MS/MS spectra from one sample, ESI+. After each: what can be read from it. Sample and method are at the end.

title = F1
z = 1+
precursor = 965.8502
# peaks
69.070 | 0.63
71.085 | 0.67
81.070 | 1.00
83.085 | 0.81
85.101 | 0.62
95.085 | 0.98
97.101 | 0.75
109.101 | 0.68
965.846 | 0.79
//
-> Tentative composition C61H114NaO6+. CE 27.5.
Assigned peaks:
69.070: C5H9+
71.085: C5H11+
81.070: C6H9+
83.085: C6H11+
85.101: C6H13+
95.085: C7H11+
97.101: C7H13+
109.101: C8H13+
965.846: precursor

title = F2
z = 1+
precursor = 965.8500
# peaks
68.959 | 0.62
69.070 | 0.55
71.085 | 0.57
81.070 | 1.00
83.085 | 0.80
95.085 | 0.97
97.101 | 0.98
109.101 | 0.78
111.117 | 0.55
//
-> Tentative composition C61H114NaO6+. CE 27.5.
Assigned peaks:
69.070: C5H9+
71.085: C5H11+
81.070: C6H9+
83.085: C6H11+
95.085: C7H11+
97.101: C7H13+
109.101: C8H13+
111.117: C8H15+

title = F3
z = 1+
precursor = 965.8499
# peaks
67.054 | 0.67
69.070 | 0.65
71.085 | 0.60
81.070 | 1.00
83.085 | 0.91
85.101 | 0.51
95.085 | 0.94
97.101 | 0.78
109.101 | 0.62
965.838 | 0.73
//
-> Tentative composition C61H114NaO6+. CE 27.5.
Assigned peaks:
67.054: C5H7+
69.070: C5H9+
71.085: C5H11+
81.070: C6H9+
83.085: C6H11+
85.101: C6H13+
95.085: C7H11+
97.101: C7H13+
109.101: C8H13+
965.838: precursor

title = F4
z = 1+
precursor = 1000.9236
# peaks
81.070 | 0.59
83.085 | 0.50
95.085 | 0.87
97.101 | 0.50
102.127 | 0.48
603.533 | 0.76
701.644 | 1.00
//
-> Composition C64H122NO6+; not identified further. Likely class: Glycerolipids. (p = 0.99). CE 27.5.
Assigned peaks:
81.070: C6H9+
83.085: C6H11+
95.085: C7H11+
97.101: C7H13+
603.533: C39H71O4+
701.644: C46H85O4+

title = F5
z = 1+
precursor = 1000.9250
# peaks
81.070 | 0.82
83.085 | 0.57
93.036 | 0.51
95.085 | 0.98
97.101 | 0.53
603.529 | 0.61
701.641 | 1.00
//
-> C64H122NO6+; most likely C64H118O6 as [M+NH4]+. No structure assigned. Likely class: Glycerolipids. (p = 0.98). CE 27.5.
Assigned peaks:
81.070: C6H9+
83.085: C6H11+
95.085: C7H11+
97.101: C7H13+
701.641: C46H85O4+

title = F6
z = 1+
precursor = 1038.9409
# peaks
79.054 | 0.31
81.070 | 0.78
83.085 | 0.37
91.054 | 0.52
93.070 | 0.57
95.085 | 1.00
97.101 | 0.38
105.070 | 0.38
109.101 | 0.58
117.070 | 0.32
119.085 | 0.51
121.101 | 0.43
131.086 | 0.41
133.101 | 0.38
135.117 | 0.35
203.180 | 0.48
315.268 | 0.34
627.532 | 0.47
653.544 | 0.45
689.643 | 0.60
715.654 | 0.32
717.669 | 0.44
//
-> Tentative composition C67H124NO6+. CE 27.5.
Assigned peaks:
79.054: C6H7+
81.070: C6H9+
83.085: C6H11+
91.054: C7H7+
93.070: C7H9+
95.085: C7H11+
97.101: C7H13+
105.070: C8H9+
109.101: C8H13+
117.070: C9H9+
119.085: C9H11+
121.101: C9H13+
131.086: C10H11+
133.101: C10H13+
135.117: C10H15+
203.180: C15H23+
315.268: C22H35O+
627.532: C41H71O4+
689.643: C45H85O4+

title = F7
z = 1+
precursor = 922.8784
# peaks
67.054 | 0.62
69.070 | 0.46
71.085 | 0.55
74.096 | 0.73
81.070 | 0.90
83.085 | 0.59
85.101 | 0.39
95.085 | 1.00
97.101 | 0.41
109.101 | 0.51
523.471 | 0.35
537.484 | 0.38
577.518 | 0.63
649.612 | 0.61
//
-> Composition C58H116NO6+; not identified further. Likely class: Glycerolipids. (p = 0.94). CE 27.5.
Assigned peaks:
67.054: C5H7+
69.070: C5H9+
71.085: C5H11+
81.070: C6H9+
83.085: C6H11+
85.101: C6H13+
95.085: C7H11+
97.101: C7H13+
109.101: C8H13+
523.471: C33H63O4+
649.612: C42H81O4+

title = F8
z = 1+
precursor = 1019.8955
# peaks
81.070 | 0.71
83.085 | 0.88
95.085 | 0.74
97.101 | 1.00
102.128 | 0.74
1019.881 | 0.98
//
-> Tentative composition C65H120NaO6+. CE 27.5.
Assigned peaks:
81.070: C6H9+
83.085: C6H11+
95.085: C7H11+
97.101: C7H13+

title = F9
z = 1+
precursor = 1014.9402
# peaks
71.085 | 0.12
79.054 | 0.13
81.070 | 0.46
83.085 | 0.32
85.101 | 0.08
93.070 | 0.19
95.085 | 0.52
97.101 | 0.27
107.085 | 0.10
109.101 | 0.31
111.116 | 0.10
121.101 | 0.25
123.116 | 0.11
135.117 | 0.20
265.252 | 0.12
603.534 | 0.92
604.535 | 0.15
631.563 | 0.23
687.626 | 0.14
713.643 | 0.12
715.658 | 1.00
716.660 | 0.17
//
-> Lipid: TG 62:3 (C65H120O6, [M+NH4]+). CE 27.5.
Assigned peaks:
71.085: C5H11+
79.054: C6H7+
81.070: C6H9+
83.085: C6H11+
85.101: C6H13+
93.070: C7H9+
95.085: C7H11+
97.101: C7H13+
107.085: C8H11+
109.101: C8H13+
111.116: C8H15+
121.101: C9H13+
123.116: C9H15+
135.117: C10H15+
265.252: C18H33O+
603.534: C39H71O4+
687.626: C45H83O4+
713.643: C47H85O4+
715.658: C47H87O4+

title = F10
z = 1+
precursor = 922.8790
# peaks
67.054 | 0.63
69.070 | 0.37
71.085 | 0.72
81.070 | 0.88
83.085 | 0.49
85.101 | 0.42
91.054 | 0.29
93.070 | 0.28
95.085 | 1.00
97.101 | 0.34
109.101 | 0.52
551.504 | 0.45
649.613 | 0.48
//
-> Level 3: TG 55:0 | C58H112O6 | [M+NH4]+. Sum composition; the individual chains are not resolved. CE 27.5.
Assigned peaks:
67.054: C5H7+
69.070: C5H9+
71.085: C5H11+
81.070: C6H9+
83.085: C6H11+
85.101: C6H13+
91.054: C7H7+
93.070: C7H9+
95.085: C7H11+
97.101: C7H13+
109.101: C8H13+
551.504: C35H67O4+
649.613: C42H81O4+

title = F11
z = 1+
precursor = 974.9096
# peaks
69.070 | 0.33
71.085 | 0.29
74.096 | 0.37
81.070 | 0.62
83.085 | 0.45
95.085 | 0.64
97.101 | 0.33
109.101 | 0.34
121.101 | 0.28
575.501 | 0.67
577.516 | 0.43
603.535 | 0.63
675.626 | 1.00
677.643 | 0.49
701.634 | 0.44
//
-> Composition C62H120NO6+; not identified further. Likely class: Glycerolipids. (p = 0.98). CE 27.5.
Assigned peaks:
69.070: C5H9+
71.085: C5H11+
81.070: C6H9+
83.085: C6H11+
95.085: C7H11+
97.101: C7H13+
109.101: C8H13+
121.101: C9H13+
575.501: C37H67O4+
603.535: C39H71O4+
675.626: C44H83O4+
677.643: C44H85O4+

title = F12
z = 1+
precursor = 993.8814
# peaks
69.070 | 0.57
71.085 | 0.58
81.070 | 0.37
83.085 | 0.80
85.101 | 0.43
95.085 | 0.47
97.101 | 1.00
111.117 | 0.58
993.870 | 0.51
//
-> Tentative composition C63H118NaO6+. CE 27.5.
Assigned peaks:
69.070: C5H9+
71.085: C5H11+
81.070: C6H9+
83.085: C6H11+
85.101: C6H13+
95.085: C7H11+
97.101: C7H13+
111.117: C8H15+
993.870: precursor

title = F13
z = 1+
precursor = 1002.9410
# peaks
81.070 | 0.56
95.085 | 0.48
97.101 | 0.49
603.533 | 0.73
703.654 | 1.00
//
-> Level 3: TG 61:2 | C64H120O6 | [M+NH4]+. CE 27.5.
Assigned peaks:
81.070: C6H9+
95.085: C7H11+
97.101: C7H13+
603.533: C39H71O4+

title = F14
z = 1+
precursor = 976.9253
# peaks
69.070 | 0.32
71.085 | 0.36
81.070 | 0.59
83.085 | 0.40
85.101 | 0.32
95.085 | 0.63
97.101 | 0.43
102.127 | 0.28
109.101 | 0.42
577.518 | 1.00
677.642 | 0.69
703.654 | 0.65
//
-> Composition C62H122NO6+; not identified further. Likely class: Glycerolipids. (p = 0.99). CE 27.5.
Assigned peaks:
69.070: C5H9+
71.085: C5H11+
81.070: C6H9+
83.085: C6H11+
85.101: C6H13+
95.085: C7H11+
97.101: C7H13+
109.101: C8H13+
577.518: C37H69O4+
677.642: C44H85O4+

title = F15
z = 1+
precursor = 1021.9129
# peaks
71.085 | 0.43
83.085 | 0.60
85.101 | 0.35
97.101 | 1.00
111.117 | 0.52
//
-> Tentative composition C65H122NaO6+. CE 27.5.
Assigned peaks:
71.085: C5H11+
83.085: C6H11+
85.101: C6H13+
97.101: C7H13+
111.117: C8H15+

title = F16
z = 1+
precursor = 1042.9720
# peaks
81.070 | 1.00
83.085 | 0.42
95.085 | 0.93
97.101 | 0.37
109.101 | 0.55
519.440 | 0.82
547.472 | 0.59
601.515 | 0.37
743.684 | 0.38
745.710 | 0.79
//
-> Tentative composition C67H128NO6+. CE 27.5.
Assigned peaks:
81.070: C6H9+
83.085: C6H11+
95.085: C7H11+
97.101: C7H13+
109.101: C8H13+
519.440: C33H59O4+
